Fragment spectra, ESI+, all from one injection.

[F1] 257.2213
Big peaks: 240.1953 [C14H26NO2+ (loss of NH3)] | Mid-size peaks: 67.0542 [C5H7+ (loss of C9H22N2O2)] / 69.0698 [C5H9+ (loss of C9H20N2O2)] / 81.0697 [C6H9+ (loss of C8H20N2O2)] / 95.0853 [C7H11+ (loss of C7H18N2O2)] / 194.1900 [C13H24N+ (loss of CH5NO2)] / 257.2219 [C14H29N2O2+ (precursor)] | Small peaks: 55.0544 [C4H7+] / 57.0701 [C4H9+] / 79.0540 [C6H7+ (loss of C8H22N2O2)] / 83.0853 [C6H11+ (loss of C8H18N2O2)] / 84.0806 [C5H10N+ (loss of C9H19NO2)] / 93.0697 [C7H9+ (loss of C7H20N2O2)] / 97.1010 [C7H13+ (loss of C7H16N2O2)] / 107.0852 [C8H11+ (loss of C6H18N2O2)] / 109.1009 [C8H13+ (loss of C6H16N2O2)] / 121.1008 [C9H13+ (loss of C5H16N2O2)] / 131.0852 [C10H11+ (loss of C4H18N2O2)] / 135.1165 [C10H15+ (loss of C4H14N2O2)] / 145.1008 / 177.1636 [C13H21+ (loss of CH8N2O2)] / 222.1848 [C14H24NO+ (loss of H2O + NH3)]
What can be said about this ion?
Ion C14H29N2O2+, likely [M+H]+ of C14H28N2O2; structure open. tR 155 s.
Structure candidates, most likely first: tetradecanediamide, NC(=O)CCCCCCCCCCCCC(N)=O as [M+H]+, p=44%; 13-cyanotridecanoic acid, N#CCCCCCCCCCCCCC(=O)O as [M+NH4]+, p=7%; not listed, p=49%

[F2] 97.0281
Big peaks: 97.0282 [C5H5O2+ (precursor)] | Mid-size peaks: 55.0544 / 69.0334 [C4H5O+ (loss of CO)] | Small peaks: 53.0025 [C3HO+ (loss of C2H4O)] / 53.0388 / 55.0181 [C3H3O+ (loss of C2H2O)] / 56.0496 / 67.0541 / 69.0446 / 69.0698 / 71.0127 [C3H3O2+ (loss of C2H2)] / 79.0177 [C5H3O+ (loss of H2O)] / 79.0541 / 80.0130
Best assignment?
Ion formula C5H5O2+; adduct and structure open. May be an in-source fragment. tR 10 s.

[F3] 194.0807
Big peaks: 100.0213 / 120.0804 [C8H10N+ (loss of C2H2O3)] / 148.0753 [C9H10NO+ (loss of CH2O2)] / 158.0267 / 194.0796 [C10H12NO3+ (precursor)] | Mid-size peaks: 70.0651 [C4H8N+ (loss of C6H4O3)] / 72.0807 / 84.0443 [C4H6NO+ (loss of C6H6O2)] / 84.0806 / 86.0962 / 98.0598 [C5H8NO+ (loss of C5H4O2)] / 98.0961 / 106.0648 [C7H8N+ (loss of C3H4O3)] / 112.0213 / 130.0319 / 134.0598 [C8H8NO+ (loss of C2H4O2)] / 134.0958 / 146.0267 / 148.1115 / 152.0704 [C8H10NO2+ (loss of C2H2O)] / 166.0849 [C9H12NO2+ (loss of CO)] / 176.0698 [C10H10NO2+ (loss of H2O)]
Identity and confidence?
Ion formula C10H12NO3+; adduct and structure open. tR 25 s.
Structure candidates for C10H11NO3 [M+H]+, most likely first: actarit, CC(=O)Nc1ccc(CC(=O)O)cc1, p=21%; CC1OCCC2=C1C=NC(=O)C2C=O, p=3%; CC=C1C(=O)C=C2NCC(O)C3OC213 (in silico), p=3%; not listed, p=73%

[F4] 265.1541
Big peaks: 120.0805 [C8H10N+ (loss of C6H11NO3)] | Mid-size peaks: 72.0807 [C4H10N+ (loss of C10H11NO3)] / 145.0281 / 177.0542 / 265.1543 [C14H21N2O3+ (precursor)] | Small peaks: 55.0544 / 69.0698 / 70.0651 [C4H8N+ (loss of C10H13NO3)] / 81.0696 / 84.0441 [C4H6NO+ (loss of C10H15NO2)] / 84.0806 [C5H10N+ (loss of C9H11NO3)] / 86.0962 [C5H12N+ (loss of C9H9NO3)] / 93.0697 / 103.0540 [C8H7+ (loss of C6H14N2O3)] / 110.0710 / 116.0703 / 117.0332 / 122.0708 / 129.1020 [C6H13N2O+ (loss of C8H8O2)] / 149.0594 / 219.1492 [C13H19N2O+ (loss of CH2O2)] / 248.1276
Which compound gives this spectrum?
Level 3: C14H20N2O3 | [M+H]+ | Phenylalanylvaline or isomer | CC(C)C(NC(=O)C(N)Cc1ccccc1)C(=O)O. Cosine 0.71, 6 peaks. tR 123 s.

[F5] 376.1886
Big peaks: 70.0650 [C4H8N+] / 86.0962 [C5H12N+] | Mid-size peaks: 104.0526 [C4H10NS+] / 120.0805 [C8H10N+] / 203.1387 [C9H19N2O3+ (loss of C7H11NO2S)] | Small peaks: 56.0496 [C3H6N+] / 61.0107 [C2H5S+] / 69.0698 [C5H9+] / 72.0807 / 85.0283 / 98.0598 [C5H8NO+] / 116.0705 / 146.0628 [C6H12NOS+] / 174.0580 / 183.1486 [C10H19N2O+ (loss of C6H11NO4S)] / 211.1437 [C11H19N2O2+ (loss of C5H11NO3S)] / 217.1345 / 229.1538 [C11H21N2O3+ (loss of C5H9NO2S)] / 245.1288 [C14H17N2O2+ (loss of C2H13NO3S)] / 263.1386 [C14H19N2O3+ (loss of C2H11NO2S)] / 279.1697 / 287.1422
Annotation?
Ion C16H30N3O5S+, likely [M+H]+ of C16H29N3O5S; structure open. tR 143 s.
Structure candidates for C16H29N3O5S [M+H]+, most likely first: CCC(C)C(NC(=O)C(CCSC)NC(C)=O)C(=O)NC(C)C(=O)O (in silico), p=17%; not listed, p=83%

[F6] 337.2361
Big peaks: 145.0281 [C9H5O2+ (loss of C11H28O2)] / 177.0542 [C10H9O3+ (loss of C10H24O)] | Mid-size peaks: 67.0542 [C5H7+] / 81.0697 [C6H9+] / 91.0540 [C7H7+] / 105.0696 [C8H9+] / 117.0332 [C8H5O+] / 131.0852 [C10H11+] / 301.2151 [C20H29O2+ (loss of 2 H2O)] / 319.2234 | Small peaks: 79.0541 [C6H7+] / 87.0439 [C4H7O2+] / 93.0697 [C7H9+] / 95.0853 [C7H11+] / 107.0853 [C8H11+] / 117.0695 [C9H9+] / 119.0853 [C9H11+] / 144.0805 / 145.1007 [C11H13+ (loss of C9H20O4)] / 149.0594 [C9H9O2+ (loss of C11H24O2)] / 157.1009 [C12H13+ (loss of C8H20O4)] / 283.2050 [C20H27O+ (loss of 3 H2O)]
Identity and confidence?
Ion formula C20H33O4+; adduct and structure open. tR 157 s.

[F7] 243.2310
Big peaks: 55.0544 [C4H7+ (loss of C11H24O2)] / 57.0701 [C4H9+ (loss of C11H22O2)] / 67.0542 [C5H7+ (loss of C10H24O2)] / 69.0699 [C5H9+ (loss of C10H22O2)] / 81.0698 [C6H9+ (loss of C9H22O2)] / 83.0853 [C6H11+ (loss of C9H20O2)] / 95.0853 [C7H11+ (loss of C8H20O2)] / 105.0696 / 109.1010 [C8H13+ (loss of C7H18O2)] / 133.1012 / 243.2319 [C15H31O2+ (precursor)] | Mid-size peaks: 71.0492 [C4H7O+ (loss of C11H24O)] / 71.0855 [C5H11+ (loss of C10H20O2)] / 79.0540 [C6H7+ (loss of C9H24O2)] / 84.0443 / 86.0962 / 89.0593 / 91.0540 / 103.0750 [C5H11O2+ (loss of C10H20)] / 107.0853 [C8H11+ (loss of C7H20O2)] / 119.0855 / 145.1009
Annotation?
Formula C15H30O2 ([M+H]+), rings plus double bonds: 1. No structure assigned. tR 9 s.

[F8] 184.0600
Big peaks: 55.0545 [C4H7+ (loss of C4H3NO4)] / 57.0701 / 67.0541 [C5H7+ (loss of C3H3NO4)] / 68.0494 [C4H6N+ (loss of C4H4O4)] / 69.0699 [C5H9+ (loss of C3HNO4)] / 70.0651 [C4H8N+ (loss of C4H2O4)] / 72.0807 / 82.0651 [C5H8N+ (loss of C3H2O4)] / 84.0442 [C4H6NO+ (loss of C4H4O3)] / 85.0283 [C4H5O2+ (loss of C4H5NO2)] / 86.0964 / 96.0442 [C5H6NO+ (loss of C3H4O3)] / 110.0598 [C6H8NO+ (loss of C2H2O3)] / 113.9637 / 114.0548 [C5H8NO2+ (loss of C3H2O2)] / 138.0547 [C7H8NO2+ (loss of CH2O2)] / 138.0910 / 139.0493 / 142.0495 [C6H8NO3+ (loss of C2H2O)] / 166.0488 [C8H8NO3+ (loss of H2O)] / 166.0845 / 184.0600 [C8H10NO4+ (precursor)]
Identity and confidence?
Ion formula C8H10NO4+; adduct and structure open. tR 8 s.
Structure candidates for C8H9NO4 [M+H]+, most likely first: 2-(N-vinylacetamide)-4-hydroxymethyl-3-ene-butyrolactone, CC(=O)NC=C1C=C(CO)OC1=O, p=7%; CC=C1OC2CC(=O)N2C1C(=O)O, p=4%; CC(=O)NC1=CC(O)C2OC2C1=O, p=4%; not listed, p=85%

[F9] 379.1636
Big peaks: 56.0497 [C3H6N+] / 70.0650 [C4H8N+] / 72.0806 [C4H10N+] / 74.0599 [C3H8NO+] / 84.0443 [C4H6NO+] / 84.0805 [C5H10N+] / 113.0707 [C5H9N2O+] / 191.1024 [C7H15N2O4+ (loss of C7H12N2O2S)] | Mid-size peaks: 61.0106 [C2H5S+] / 68.0496 [C4H6N+] / 86.0961 [C5H12N+] / 90.0547 [C3H8NO2+] / 110.0709 [C5H8N3+] / 116.0705 [C5H10NO2+] / 120.0804 [C8H10N+] / 161.0738 [C6H13N2OS+] / 173.0915 [C7H13N2O3+] / 361.1532 [C14H25N4O5S+ (loss of H2O)] | Small peaks: 58.0653 [C3H8N+] / 60.0443 [C2H6NO+] / 104.0525 [C4H10NS+] / 129.1015 [C6H13N2O+]
Identity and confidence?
Ion C14H27N4O6S+, likely [M+H]+ of C14H26N4O6S; structure open. tR 73 s.
Structure candidates for C14H26N4O6S [M+H]+, most likely first: CSCCC(NC(=O)CN)C(=O)NC(C(=O)NC(C)C(=O)O)C(C)O (in silico), p=19%; not listed, p=81%

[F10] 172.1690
Big peaks: 172.1690 [C10H22NO+ (precursor)] | Mid-size peaks: 88.0755 [C4H10NO+ (loss of C6H12)] / 102.0911 [C5H12NO+ (loss of C5H10)] | Small peaks: 55.0544 [C4H7+ (loss of C6H15NO)] / 57.0700 [C4H9+ (loss of C6H13NO)] / 67.0543 [C5H7+ (loss of C5H15NO)] / 69.0698 [C5H9+ (loss of C5H13NO)] / 71.0854 [C5H11+ (loss of C5H11NO)] / 72.0443 [C3H6NO+ (loss of C7H16)] / 72.0807 [C4H10N+ (loss of C6H12O)] / 74.0599 [C3H8NO+ (loss of C7H14)] / 83.0854 [C6H11+ (loss of C4H11NO)] / 84.0443 / 89.0707 / 98.0599 / 109.1008 [C8H13+ (loss of C2H9NO)] / 116.1067 [C6H14NO+ (loss of C4H8)] / 121.9574 / 126.0910 / 130.9577 / 148.9673 / 154.0854
What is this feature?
Ion C10H22NO+, likely [M+H]+ of C10H21NO; structure open. tR 167 s.
Structure candidates for C10H21NO [M+H]+, most likely first: Decanamide, CCCCCCCCCC(N)=O, p=45%; not listed, p=55%

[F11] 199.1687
Big peaks: 55.0544 [C4H7+ (loss of C8H16O2)] / 57.0700 [C4H9+ (loss of C8H14O2)] / 67.0542 [C5H7+ (loss of C7H16O2)] / 69.0698 [C5H9+ (loss of C7H14O2)] / 79.0541 [C6H7+ (loss of C6H16O2)] / 81.0697 [C6H9+ (loss of C6H14O2)] / 83.0853 [C6H11+ (loss of C6H12O2)] / 93.0696 [C7H9+ (loss of C5H14O2)] / 95.0854 [C7H11+ (loss of C5H12O2)] / 97.1010 [C7H13+ (loss of C5H10O2)] | Mid-size peaks: 57.0337 [C3H5O+ (loss of C9H18O)] / 71.0489 [C4H7O+ (loss of C8H16O)] / 71.0854 [C5H11+ (loss of C7H12O2)] / 74.0963 / 83.0489 [C5H7O+ (loss of C7H16O)] / 84.0442 / 97.0646 [C6H9O+ (loss of C6H14O)] / 107.0853 [C8H11+ (loss of C4H12O2)] / 121.1008 [C9H13+ (loss of C3H10O2)] / 135.1163 [C10H15+ (loss of C2H8O2)] / 163.1478 [C12H19+ (loss of 2 H2O)] / 199.1691 [C12H23O2+ (precursor)]
Annotation?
Level 2: 12-Hydroxy lauric acid | C12H24O3 | [M+H-H2O]+ | O=C(O)CCCCCCCCCCCO Lipid shorthand: FA 12:0;O. Ambiguous: 3-hydroxylauric acid fits too. tR 6 s.

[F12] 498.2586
Big peaks: 145.0280 [C9H5O2+] / 177.0541 [C10H9O3+] / 234.1118 [C13H16NO3+] / 498.2586 [C27H36N3O6+ (precursor)] | Mid-size peaks: 70.0650 [C4H8N+] / 72.0806 [C4H10N+] / 86.0962 [C5H12N+] / 117.0332 [C8H5O+] / 322.2115 [C17H28N3O3+ (loss of C10H8O3)] | Small peaks: 84.0442 [C4H6NO+] / 84.0806 [C5H10N+] / 89.0383 [C7H5+] / 110.0709 [C5H8N3+] / 112.1116 / 120.0804 [C8H10N+] / 129.1019 / 149.0593 [C9H9O2+] / 233.1284 / 248.1272 / 304.2014 [C17H26N3O2+ (loss of C10H10O4)] / 305.1855 [C17H25N2O3+ (loss of C10H11NO3)] / 481.2329
Annotation?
Di-feruloyl-spermidine, COc1cc(C=CC(=O)NCCCCNCCCNC(=O)C=Cc2ccc(O)c(OC)c2)ccc1O or a close isomer (C27H35N3O6, [M+H]+). tR 140 s.
Structure candidates for C27H35N3O6 [M+H]+, most likely first: Di-feruloyl-spermidine, COc1cc(C=CC(=O)NCCCCNCCCNC(=O)C=Cc2ccc(O)c(OC)c2)ccc1O, p=38%; COc1cc(C=CC(=O)NCCCN(CCCCN)C(=O)C=Cc2ccc(O)c(OC)c2)ccc1O, p=14%; COc1cc(C=CC(=O)NCCCCN(CCCN)C(=O)C=Cc2ccc(O)c(OC)c2)ccc1O, p=10%; not listed, p=38%

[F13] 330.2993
Big peaks: 60.0445 [C2H6NO+] / 330.2992 [C19H40NO3+ (precursor)] | Mid-size peaks: 67.0542 [C5H7+] / 294.2783 [C19H36NO+ (loss of 2 H2O)] | Small peaks: 55.0544 [C4H7+] / 57.0700 [C4H9+] / 69.0698 [C5H9+] / 71.0855 [C5H11+] / 79.0541 [C6H7+] / 81.0697 [C6H9+] / 82.0650 / 83.0854 / 91.0541 / 93.0696 [C7H9+] / 94.0648 / 95.0853 [C7H11+] / 107.0852 / 109.1010 / 264.2679 [C18H34N+ (loss of CH6O3)] / 277.2156 / 292.2624 / 312.2881 [C19H38NO2+ (loss of H2O)]
Best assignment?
Ion formula C19H40NO3+; adduct and structure open. tR 165 s.

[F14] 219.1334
Big peaks: 60.0445 [C2H6NO+ (loss of C7H13NO3)] / 86.0962 [C5H12N+ (loss of C4H7NO4)] / 132.1016 [C6H14NO2+ (loss of C3H5NO2)] / 173.1281 [C8H17N2O2+ (loss of CH2O2)] | Mid-size peaks: 219.1332 [C9H19N2O4+ (precursor)] | Small peaks: 72.0807 [C4H10N+ (loss of C5H9NO4)] / 74.0600 / 87.0551 [C3H7N2O+ (loss of C6H12O3)] / 99.0260 / 113.0593 / 116.0525 / 116.0702 / 120.0805 / 128.1066 [C7H14NO+ (loss of C2H5NO3)] / 136.9309 / 154.9414 / 172.9520 / 201.1227 [C9H17N2O3+ (loss of H2O)] / 202.0515
Identity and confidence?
Neutral formula C9H18N2O4 ([M+H]+); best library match Serylleucine, SMILES CC(C)CC(NC(=O)C(N)CO)C(=O)O. Stereochemistry is not determined. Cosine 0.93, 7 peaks. tR 41 s.

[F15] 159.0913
Big peaks: 132.0804 [C9H10N+ (loss of HCN)] / 159.0912 [C10H11N2+ (precursor)] | Mid-size peaks: 55.9346 / 128.9504 / 130.0648 [C9H8N+ (loss of CH3N)] / 142.0648 [C10H8N+ (loss of NH3)] | Small peaks: 67.0542 / 71.0491 / 72.9370 / 85.0282 / 88.9681 / 90.9474 / 95.0853 / 107.9501 / 113.0593 / 115.0539 [C9H7+ (loss of CH4N2)] / 117.0570 [C8H7N+•] / 130.9821 / 135.9451 / 141.0178 / 146.9610 / 153.9556
Which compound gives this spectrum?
Ion formula C10H11N2+; adduct and structure open. tR 66 s.
Structure candidates for C10H12N2O [M+H-H2O]+, most likely first: 2-amino-1-(1H-indol-3-yl)ethanol, NCC(O)c1c[nH]c2ccccc12, p=11%; not listed, p=89%

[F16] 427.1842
Big peaks: 145.0281 [C9H5O2+] / 163.0385 / 177.0542 [C10H9O3+] / 265.1541 [C14H21N2O3+ (loss of C9H6O3)] | Mid-size peaks: 117.0332 [C8H5O+] / 251.1384 [C13H19N2O3+ (loss of C10H8O3)] | Small peaks: 70.0650 / 72.0806 [C4H10N+] / 86.0961 / 89.0383 [C7H5+] / 89.1071 [C4H13N2+] / 120.0806 / 135.0438 [C8H7O2+] / 147.0437 [C9H7O2+] / 149.0594 [C9H9O2+] / 186.0545 [C11H8NO2+] / 234.1118 [C13H16NO3+ (loss of C10H11NO3)] / 248.1274 [C14H18NO3+ (loss of C9H9NO3)] / 277.1169 [C14H17N2O4+ (loss of C9H10O2)] / 427.1843 [C23H27N2O6+ (precursor)]
Which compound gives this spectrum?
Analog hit: Feruloylputrescine | COc1cc(C=CC(=O)NCCCCN)ccc1O | [M+H]+ | delta +162.0317 | +C9H6O3. 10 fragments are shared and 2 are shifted. That gives C23H26N2O6 ([M+H]+). The formula is firmer than the structure. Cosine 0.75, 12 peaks. tR 146 s.

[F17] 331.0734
Big peaks: 228.0472 [C13H10NOS+ (loss of C3H5NO3)] | Mid-size peaks: 274.0526 [C14H12NO3S+ (loss of C2H3NO)] / 331.0745 [C16H15N2O4S+ (precursor)] | Small peaks: 159.0260 / 166.0647 / 167.0725 / 182.0596 [C12H8NO+ (loss of C4H7NO3S)] / 184.0748 / 194.0596 [C13H8NO+ (loss of C3H7NO3S)] / 200.0523 / 256.0419 [C14H10NO2S+ (loss of C2H5NO2)]
Identity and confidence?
Ion C16H15N2O4S+; neutral C16H14N2O4S, RDBE 11; structure open. tR 157 s.

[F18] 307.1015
Big peaks: 85.0283 [C4H5O2+] / 127.0387 [C6H7O3+ (loss of C6H12O6)] / 145.0493 [C6H9O4+ (loss of C6H10O5)] | Mid-size peaks: 57.0337 [C3H5O+] / 84.0442 / 99.0439 [C5H7O2+] / 130.0496 | Small peaks: 56.0496 / 58.0653 / 69.0335 [C4H5O+] / 70.0651 / 71.0492 / 72.0806 / 76.0391 / 81.0333 / 84.0806 / 86.0962 / 97.0283 [C5H5O2+] / 110.0708 / 136.0617 / 152.0565 / 231.0428
Annotation?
Ion formula C12H19O9+; adduct and structure open. tR 39 s.

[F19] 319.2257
Big peaks: 67.0542 [C5H7+] / 79.0541 [C6H7+] / 81.0697 [C6H9+] / 91.0540 [C7H7+] / 93.0697 [C7H9+] / 105.0696 [C8H9+] / 131.0853 [C10H11+ (loss of C10H20O3)] / 275.2002 [C18H27O2+ (loss of C2H4O)] / 301.2152 [C20H29O2+ (loss of H2O)] / 319.2256 [C20H31O3+ (precursor)] | Mid-size peaks: 55.0544 [C4H7+] / 87.0438 [C4H7O2+] / 95.0854 [C7H11+] / 107.0852 [C8H11+] / 109.0645 / 117.0696 [C9H9+] / 119.0853 [C9H11+] / 133.1011 [C10H13+ (loss of C10H18O3)] / 145.1008 [C11H13+ (loss of C9H18O3)] / 157.1008 [C12H13+ (loss of C8H18O3)] / 171.1165 [C13H15+ (loss of C7H16O3)] / 283.2050 [C20H27O+ (loss of 2 H2O)]
Identity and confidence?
Neutral formula C20H32O4 ([M+H-H2O]+); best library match PGB1, SMILES CCCCCC(O)C=CC1=C(CCCCCCC(=O)O)C(=O)CC1. Alternative with the same formula: Prostaglandin A1 (CCCCCC(O)C=CC1C=CC(=O)C1CCCCCCC(=O)O). tR 158 s.

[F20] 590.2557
Big peaks: 70.0650 [C4H8N+] / 110.0710 [C5H8N3+] | Mid-size peaks: 60.0445 [C2H6NO+] / 590.2543 [C26H36N7O9+ (precursor)] | Small peaks: 56.0497 / 72.0806 [C4H10N+] / 83.0601 [C4H7N2+] / 84.0442 [C4H6NO+] / 84.0806 [C5H10N+] / 86.0962 [C5H12N+] / 93.0445 [C5H5N2+] / 112.0866 / 120.0803 / 129.1019 [C6H13N2O+] / 139.0498 [C6H7N2O2+] / 156.0762 / 181.0603 [C8H9N2O3+] / 199.0708 [C8H11N2O4+] / 285.1335 / 303.1443 [C15H19N4O3+] / 397.1814 / 425.1767 [C17H25N6O7+ (loss of C9H11NO2)]
What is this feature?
Ion C26H36N7O9+, likely [M+H]+ of C26H35N7O9; structure open. tR 132 s.
Structure candidates for C26H35N7O9 [M+H]+, most likely first: CC(NC(=O)C(NC(=O)C(N)CC(=O)O)C(C)O)C(=O)NC(Cc1cnc[nH]1)C(=O)NC(Cc1ccccc1)C(=O)O (in silico), p=4%; CC(NC(=O)C(CCC(=O)O)NC(=O)C(N)CO)C(=O)NC(Cc1cnc[nH]1)C(=O)NC(Cc1ccccc1)C(=O)O (in silico), p=3%; CC(NC(=O)C(CO)NC(=O)C(N)CCC(=O)O)C(=O)NC(Cc1cnc[nH]1)C(=O)NC(Cc1ccccc1)C(=O)O (in silico), p=3%; not listed, p=90%

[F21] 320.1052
Big peaks: 86.0057 [C3H4NS+] / 132.0805 [C9H10N+ (loss of C6H8N2O3S)] / 143.0270 [C5H7N2OS+ (loss of C10H11NO2)] / 174.0368 [C10H8NS+ (loss of C5H10N2O3)] / 189.0324 | Mid-size peaks: 100.0212 [C4H6NS+] / 130.0648 [C9H8N+ (loss of C6H10N2O3S)] / 158.0835 [C10H10N2+•] / 203.0480 [C7H11N2O3S+ (loss of C8H7N)] / 320.1053 [C15H18N3O3S+ (precursor)] | Small peaks: 70.0650 [C4H8N+] / 76.0214 / 86.0961 / 116.0162 [C4H6NOS+] / 118.0648 [C8H8N+] / 122.0269 / 132.0112 [C4H6NO2S+ (loss of C11H12N2O)] / 167.0728 / 171.0217 / 173.0291 / 176.0527 [C10H10NS+ (loss of C5H8N2O3)] / 200.0523 [C12H10NS+ (loss of C3H8N2O3)]
What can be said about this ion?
Ion C15H18N3O3S+, likely [M+H]+ of C15H17N3O3S; structure open. tR 143 s.
Structure candidates for C15H17N3O3S [M+H]+, most likely first: O=C(O)CNC(=O)C1CSC(Cc2c[nH]c3ccccc23)N1 (in silico), p=22%; not listed, p=78%

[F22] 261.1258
Big peaks: 100.1118 [C6H14N+ (loss of C5H7NO3S)] / 158.0994 [C8H16NS+ (loss of C3H5NO3)] / 158.1171 [C8H16NO2+ (loss of C3H5NOS)] / 244.0993 [C11H18NO3S+ (loss of NH3)] / 261.1263 [C11H21N2O3S+ (precursor)] | Mid-size peaks: 55.0544 [C4H7+] / 81.0697 [C6H9+ (loss of C5H12N2O3S)] / 83.0851 [C6H11+ (loss of C5H10N2O3S)] / 112.0389 [C5H6NO2+ (loss of C6H15NOS)] / 115.0572 [C6H11S+ (loss of C5H10N2O3)] / 116.0161 [C4H6NOS+ (loss of C7H15NO2)] / 116.0525 [C5H10NS+ (loss of C6H11NO3)] / 120.0805 [C8H10N+ (loss of C3H11NO3S)] / 141.0728 [C8H13S+ (loss of C3H8N2O3)] / 144.0805 [C10H10N+ (loss of CH11NO3S)] / 162.0214 [C5H8NO3S+ (loss of C6H13N)] | Small peaks: 58.9950 [C2H3S+] / 84.0442 [C4H6NO+ (loss of C7H15NO2S)] / 85.0104 [C4H5S+ (loss of C7H16N2O3)] / 86.0960 [C5H12N+ (loss of C6H9NO3S)] / 112.1118 [C7H14N+ (loss of C4H7NO3S)] / 130.0494 [C5H8NO3+ (loss of C6H13NS)]
What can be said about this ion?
Ion formula C11H21N2O3S+; adduct and structure open. tR 146 s.

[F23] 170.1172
Big peaks: 55.0544 [C4H7+ (loss of C5H9NO2)] / 67.0542 [C5H7+ (loss of C4H9NO2)] / 79.0541 [C6H7+ (loss of C3H9NO2)] / 83.0853 [C6H11+ (loss of C3H5NO2)] / 92.0492 [C6H6N+ (loss of C3H10O2)] / 93.0571 [C6H7N+•] / 97.1010 [C7H13+ (loss of C2H3NO2)] / 107.0853 [C8H11+ (loss of CH5NO2)] / 124.0747 [C7H10NO+ (loss of C2H6O)] / 124.1118 [C8H14N+ (loss of CH2O2)] / 125.0958 [C8H13O+ (loss of CH3NO)] / 126.0546 [C6H8NO2+ (loss of C3H8)] / 128.9505 / 142.1223 [C8H16NO+ (loss of CO)] / 152.0703 / 170.1165 [C9H16NO2+ (precursor)] | Mid-size peaks: 57.0701 [C4H9+ (loss of C5H7NO2)] / 81.0698 [C6H9+ (loss of C3H7NO2)] / 86.0599 [C4H8NO+ (loss of C5H8O)] / 110.0597 [C6H8NO+ (loss of C3H8O)] / 135.0800 [C9H11O+ (loss of H2O + NH3)] / 142.0858 [C7H12NO2+ (loss of C2H4)]
What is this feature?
Ion C9H16NO2+, likely [M+H]+ of C9H15NO2; structure open. tR 138 s.

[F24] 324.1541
Big peaks: 70.0651 [C4H8N+] / 84.0442 [C4H6NO+] / 86.0962 [C5H12N+] / 112.0502 [C4H6N3O+] / 120.0805 [C8H10N+] / 127.0387 [C6H7O3+ (loss of C9H15N3O2)] / 136.0755 [C8H10NO+ (loss of C7H12N2O4)] | Mid-size peaks: 56.0496 [C3H6N+] / 60.0445 [C2H6NO+] / 72.0807 [C4H10N+] / 74.0599 [C3H8NO+] / 84.0807 [C5H10N+] / 85.0283 [C4H5O2+] / 110.0711 [C5H8N3+] / 116.0705 [C5H10NO2+] / 129.1019 [C6H13N2O+ (loss of C9H9NO4)] / 141.0663 [C6H9N2O2+ (loss of C9H13NO3)] / 159.0763 [C6H11N2O3+ (loss of C9H11NO2)] / 191.1177 [C11H15N2O+ (loss of C4H7NO4)] / 207.1129 [C11H15N2O2+ (loss of C4H7NO3)] / 324.1506 | Small peaks: 99.0437 [C5H7O2+]
What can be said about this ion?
Ion C15H22N3O5+, likely [M+H]+ of C15H21N3O5; structure open. tR 50 s.
Structure candidates for C15H21N3O5 [M+H]+, most likely first: Ala-Ser-Phe, CC(N)C(=O)NC(CO)C(=O)NC(Cc1ccccc1)C(=O)O, p=14%; Ala-Phe-Ser, CC(N)C(=O)NC(Cc1ccccc1)C(=O)NC(CO)C(=O)O, p=4%; Gly-Thr-Phe, CC(O)C(NC(=O)CN)C(=O)NC(Cc1ccccc1)C(=O)O, p=3%; Gly-Phe-Thr, CC(O)C(NC(=O)C(Cc1ccccc1)NC(=O)CN)C(=O)O, p=3%; Ser-Ala-Phe, CC(NC(=O)C(N)CO)C(=O)NC(Cc1ccccc1)C(=O)O, p=3%; not listed, p=73%

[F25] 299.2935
Big peaks: 57.0700 [C4H9+] / 69.0698 [C5H9+] / 299.2940 [C19H39O2+ (precursor)] | Mid-size peaks: 55.0544 [C4H7+] / 67.0542 [C5H7+] / 71.0854 [C5H11+] / 81.0697 [C6H9+] / 83.0853 [C6H11+] / 85.1009 [C6H13+] / 95.0852 [C7H11+] / 97.1009 [C7H13+] / 103.0752 [C5H11O2+ (loss of C14H28)] / 109.1009 [C8H13+ (loss of C11H26O2)] | Small peaks: 71.0491 [C4H7O+] / 79.0540 [C6H7+] / 93.0697 [C7H9+] / 97.0642 [C6H9O+] / 107.0853 [C8H11+ (loss of C11H28O2)] / 117.0909 [C6H13O2+ (loss of C13H26)] / 121.1010 [C9H13+ (loss of C10H26O2)] / 123.1167 [C9H15+ (loss of C10H24O2)] / 135.1169 [C10H15+ (loss of C9H24O2)]
What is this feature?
Ion C19H39O2+, likely [M+H]+ of C19H38O2; structure open. tR 6 s.

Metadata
Source: Mus musculus
Acquired on: Q Exactive
Study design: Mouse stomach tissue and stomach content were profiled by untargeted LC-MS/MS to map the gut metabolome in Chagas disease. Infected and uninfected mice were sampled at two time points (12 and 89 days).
Material: stomach tissue
Health: uninfected
Stomach position: right
Time: 12 days
Method: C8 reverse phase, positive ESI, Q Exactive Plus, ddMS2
Dataset: Mice GIMap Stomach Positive
MassIVE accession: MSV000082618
